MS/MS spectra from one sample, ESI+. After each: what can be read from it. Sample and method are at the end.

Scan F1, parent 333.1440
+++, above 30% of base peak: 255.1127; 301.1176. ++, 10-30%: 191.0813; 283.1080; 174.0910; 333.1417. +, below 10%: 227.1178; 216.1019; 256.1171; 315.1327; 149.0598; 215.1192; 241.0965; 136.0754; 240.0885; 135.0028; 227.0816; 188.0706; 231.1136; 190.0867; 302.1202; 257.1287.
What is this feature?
Likely formula C17H20N2O5 ([M+H]+, ion C17H21N2O5+). (p = 0.97). RT = 208 s

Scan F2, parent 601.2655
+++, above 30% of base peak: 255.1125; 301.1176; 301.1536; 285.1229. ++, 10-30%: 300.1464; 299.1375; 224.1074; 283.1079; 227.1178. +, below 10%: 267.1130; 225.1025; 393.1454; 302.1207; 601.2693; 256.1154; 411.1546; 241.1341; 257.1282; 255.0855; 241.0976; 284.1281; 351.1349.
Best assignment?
Likely formula C33H36N4O7 ([M+H]+, ion C33H37N4O7+). Likely class: Tetrapyrroles and derivatives. (p = 0.98). RT = 209 s

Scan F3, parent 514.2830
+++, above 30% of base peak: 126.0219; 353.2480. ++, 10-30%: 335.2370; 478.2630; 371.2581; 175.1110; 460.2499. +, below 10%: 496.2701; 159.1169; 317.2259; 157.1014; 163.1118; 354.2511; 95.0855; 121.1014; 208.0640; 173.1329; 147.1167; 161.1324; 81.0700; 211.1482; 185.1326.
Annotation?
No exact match. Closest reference: taurohyocholic acid, CC(CCC(=O)NCCS(=O)(=O)O)C1CCC2C3C(O)C(O)C4CC(O)CCC4(C)C3CCC12C ([M+H-H2O]+ 498.2884), shifted by +15.9949 (+O). That gives C26H44NO7S+. Probably an extra oxygen (hydroxylated or oxidized form); the site is not known. The formula is firmer than the structure. RT = 211 s

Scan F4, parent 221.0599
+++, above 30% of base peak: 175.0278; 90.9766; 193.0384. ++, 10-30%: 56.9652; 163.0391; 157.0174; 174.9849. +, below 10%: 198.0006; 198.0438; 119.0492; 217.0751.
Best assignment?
Not annotated. RT = 211 s

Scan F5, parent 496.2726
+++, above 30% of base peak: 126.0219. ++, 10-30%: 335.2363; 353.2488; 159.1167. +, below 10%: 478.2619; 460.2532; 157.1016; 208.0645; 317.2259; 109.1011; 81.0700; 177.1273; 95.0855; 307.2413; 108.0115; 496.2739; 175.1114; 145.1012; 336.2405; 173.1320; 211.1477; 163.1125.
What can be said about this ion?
Likely formula C26H41NO6S ([M+H]+, ion C26H42NO6S+). Likely class: Steroids and steroid derivatives. (p = 0.84). RT = 211 s

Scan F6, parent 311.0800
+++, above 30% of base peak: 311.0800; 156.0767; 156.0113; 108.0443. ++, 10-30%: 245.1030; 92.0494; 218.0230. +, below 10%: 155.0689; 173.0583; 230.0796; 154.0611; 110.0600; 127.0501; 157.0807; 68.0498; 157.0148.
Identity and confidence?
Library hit: Sulfadimethoxine; C12H14N4O4S; [M+H]+; COc1cc(NS(=O)(=O)c2ccc(N)cc2)nc(OC)n1. The isomer Sulfadoxine (COc1ncnc(NS(=O)(=O)c2ccc(N)cc2)c1OC) fits about as well. Compound class: Benzenoids / Benzene and substituted derivatives. RT = 215 s

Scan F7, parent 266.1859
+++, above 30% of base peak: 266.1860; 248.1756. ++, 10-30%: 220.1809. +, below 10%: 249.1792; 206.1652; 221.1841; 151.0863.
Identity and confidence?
Likely formula C14H23N3O2 ([M+H]+, ion C14H24N3O2+). (p = 0.87). RT = 218 s

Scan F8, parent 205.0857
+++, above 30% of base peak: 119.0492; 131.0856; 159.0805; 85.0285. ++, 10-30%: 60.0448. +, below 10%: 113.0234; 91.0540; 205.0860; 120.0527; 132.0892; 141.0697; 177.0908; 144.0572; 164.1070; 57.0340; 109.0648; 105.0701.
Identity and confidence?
The ion is C12H13O3+. (p = 1.00). RT = 221 s

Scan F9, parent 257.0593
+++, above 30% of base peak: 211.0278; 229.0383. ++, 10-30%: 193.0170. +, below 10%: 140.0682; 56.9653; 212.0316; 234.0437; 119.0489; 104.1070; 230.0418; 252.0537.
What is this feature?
Unknown. RT = 222 s

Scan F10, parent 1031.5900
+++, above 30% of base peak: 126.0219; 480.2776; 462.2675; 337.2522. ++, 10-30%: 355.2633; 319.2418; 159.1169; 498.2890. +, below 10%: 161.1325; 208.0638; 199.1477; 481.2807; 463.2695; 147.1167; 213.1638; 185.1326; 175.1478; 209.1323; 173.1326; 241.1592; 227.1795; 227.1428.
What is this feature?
The ion is C52H91N2O14S2+. Likely class: Steroids and steroid derivatives. (p = 1.00). RT = 222 s.
Ranked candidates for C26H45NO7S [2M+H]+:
taurohyocholic acid, CC(CCC(=O)NCCS(=O)(=O)O)C1CCC2C3C(O)C(O)C4CC(O)CCC4(C)C3CCC12C, p=0.30
not listed, p=0.70

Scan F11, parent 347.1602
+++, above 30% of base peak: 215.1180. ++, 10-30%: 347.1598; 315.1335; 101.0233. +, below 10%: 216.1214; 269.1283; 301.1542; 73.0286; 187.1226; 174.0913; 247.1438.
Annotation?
Likely formula C18H22N2O5 ([M+H]+, ion C18H23N2O5+). (p = 0.91). RT = 222 s

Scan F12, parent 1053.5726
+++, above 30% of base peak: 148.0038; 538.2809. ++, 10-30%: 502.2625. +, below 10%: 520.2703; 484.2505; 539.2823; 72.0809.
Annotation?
The ion is C52H90N2NaO14S2+. (p = 1.00). RT = 223 s.
Ranked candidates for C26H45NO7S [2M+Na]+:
taurohyocholic acid, CC(CCC(=O)NCCS(=O)(=O)O)C1CCC2C3C(O)C(O)C4CC(O)CCC4(C)C3CCC12C, p=0.13
Taurocholic acid, CC(CCC(=O)NCCS(=O)(=O)O)C1CCC2C3C(O)CC4CC(O)CCC4(C)C3CC(O)C12C, p=0.07
not listed, p=0.80

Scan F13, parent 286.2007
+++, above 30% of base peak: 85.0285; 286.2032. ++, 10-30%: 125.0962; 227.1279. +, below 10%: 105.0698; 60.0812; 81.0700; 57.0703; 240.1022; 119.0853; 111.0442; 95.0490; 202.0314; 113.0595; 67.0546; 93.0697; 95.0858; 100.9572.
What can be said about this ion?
acylcarnitine; CAR 8:1; C15H27NO4; [M+H]+. RT = 224 s

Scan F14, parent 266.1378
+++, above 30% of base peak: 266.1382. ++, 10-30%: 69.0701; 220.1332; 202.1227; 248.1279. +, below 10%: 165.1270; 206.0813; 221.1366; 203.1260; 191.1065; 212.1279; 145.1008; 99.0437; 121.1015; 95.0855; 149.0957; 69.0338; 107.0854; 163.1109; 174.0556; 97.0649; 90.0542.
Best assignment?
Tentative composition C14H20NO4+. (p = 0.79). RT = 225 s

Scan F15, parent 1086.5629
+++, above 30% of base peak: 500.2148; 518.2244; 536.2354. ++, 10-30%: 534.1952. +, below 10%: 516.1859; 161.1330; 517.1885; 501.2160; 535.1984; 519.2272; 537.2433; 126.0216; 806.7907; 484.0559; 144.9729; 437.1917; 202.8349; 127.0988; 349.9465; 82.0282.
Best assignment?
Not annotated. RT = 226 s

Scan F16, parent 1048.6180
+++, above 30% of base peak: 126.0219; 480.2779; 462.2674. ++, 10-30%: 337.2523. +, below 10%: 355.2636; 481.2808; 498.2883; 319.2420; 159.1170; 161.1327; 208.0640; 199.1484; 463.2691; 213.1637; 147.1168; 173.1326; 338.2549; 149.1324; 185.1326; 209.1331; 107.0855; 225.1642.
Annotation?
The ion is C52H94N3O14S2+. Another ion of the same compound would help confirm this. (p = 0.94). RT = 226 s

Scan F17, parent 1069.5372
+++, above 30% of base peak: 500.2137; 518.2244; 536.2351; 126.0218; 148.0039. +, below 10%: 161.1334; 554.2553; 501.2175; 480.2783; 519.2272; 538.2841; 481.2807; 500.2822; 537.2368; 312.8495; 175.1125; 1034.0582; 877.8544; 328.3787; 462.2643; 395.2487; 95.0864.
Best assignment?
Unknown. RT = 227 s

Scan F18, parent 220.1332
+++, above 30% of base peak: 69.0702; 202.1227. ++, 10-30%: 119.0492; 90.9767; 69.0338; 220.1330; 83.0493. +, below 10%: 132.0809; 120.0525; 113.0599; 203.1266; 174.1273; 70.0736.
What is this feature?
Tentative composition C13H18NO2+. (p = 0.73). RT = 227 s

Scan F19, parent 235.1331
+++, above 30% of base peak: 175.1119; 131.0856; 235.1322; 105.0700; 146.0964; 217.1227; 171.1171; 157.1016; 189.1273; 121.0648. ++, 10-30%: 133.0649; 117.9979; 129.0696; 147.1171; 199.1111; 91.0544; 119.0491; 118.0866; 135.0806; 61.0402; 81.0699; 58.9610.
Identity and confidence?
The ion is C14H19O3+. (p = 1.00). RT = 233 s

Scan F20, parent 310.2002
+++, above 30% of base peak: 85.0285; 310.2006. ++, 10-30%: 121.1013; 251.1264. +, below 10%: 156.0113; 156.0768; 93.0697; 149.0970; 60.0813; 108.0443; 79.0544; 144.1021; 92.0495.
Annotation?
Level 3: CAR 10:3 | C17H27NO4 | [M+H]+. RT = 234 s

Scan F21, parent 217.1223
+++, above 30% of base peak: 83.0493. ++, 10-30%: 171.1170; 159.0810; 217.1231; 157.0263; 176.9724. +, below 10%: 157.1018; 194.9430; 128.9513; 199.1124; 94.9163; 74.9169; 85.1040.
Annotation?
The ion is C14H17O2+. (p = 0.99). RT = 234 s

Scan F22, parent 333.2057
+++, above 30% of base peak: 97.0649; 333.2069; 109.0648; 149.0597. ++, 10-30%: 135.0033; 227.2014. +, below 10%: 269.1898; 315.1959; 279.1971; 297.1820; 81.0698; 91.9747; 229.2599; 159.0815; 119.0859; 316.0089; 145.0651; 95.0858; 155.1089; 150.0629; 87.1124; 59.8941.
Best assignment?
Likely formula C20H28O4 ([M+H]+, ion C20H29O4+). Likely class: Steroids and steroid derivatives. (p = 0.96). RT = 235 s.
Ranked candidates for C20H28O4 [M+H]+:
CC12CCC(=O)C=C1CCC1C2CCC2(C)C1CCC2(O)C(=O)O, p=0.22
CC12CCC(=O)C=C1CCC1C2C(C(=O)O)CC2(C)C(O)CCC12, p=0.07
CC12CCC(=O)C=C1CCC1C2CCC2(C)C(OC(=O)O)CCC12, p=0.05
CC12CCC(=O)C=C1CCC1C2CCC2(C)C(C(=O)O)CCC12O, p=0.05
11b-Hydroxyprogesterone, CC12CCC(=O)C=C1CCC1C2C(O)CC2(C)C(C(=O)O)CCC12, p=0.03
not listed, p=0.58

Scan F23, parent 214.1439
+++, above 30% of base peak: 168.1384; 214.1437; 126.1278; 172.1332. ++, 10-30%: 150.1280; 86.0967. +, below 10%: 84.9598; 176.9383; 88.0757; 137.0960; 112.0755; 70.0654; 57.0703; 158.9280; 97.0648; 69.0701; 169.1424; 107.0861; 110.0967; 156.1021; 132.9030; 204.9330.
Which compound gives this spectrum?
Likely formula C11H19NO3 ([M+H]+, ion C11H20NO3+). Likely class: Carboxylic acids and derivatives. (p = 0.96). RT = 235 s.
Ranked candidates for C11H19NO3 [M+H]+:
4-methyl-2-[[(Z)-4-oxopent-2-en-2-yl]amino]pentanoic acid, CC(=O)C=C(C)NC(CC(C)C)C(=O)O, p=0.30
CCC(C)C(NC(C)=CC(C)=O)C(=O)O (in silico), p=0.03
not listed, p=0.67

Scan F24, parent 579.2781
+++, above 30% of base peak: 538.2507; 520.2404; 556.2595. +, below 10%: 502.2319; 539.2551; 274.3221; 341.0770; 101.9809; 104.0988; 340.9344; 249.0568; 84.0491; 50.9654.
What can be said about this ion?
No confident match or formula. RT = 236 s

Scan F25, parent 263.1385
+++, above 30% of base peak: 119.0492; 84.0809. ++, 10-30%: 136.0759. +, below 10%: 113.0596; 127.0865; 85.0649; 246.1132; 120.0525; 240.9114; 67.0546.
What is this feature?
The ion is best explained as C14H19N2O3+. RT = 238 s
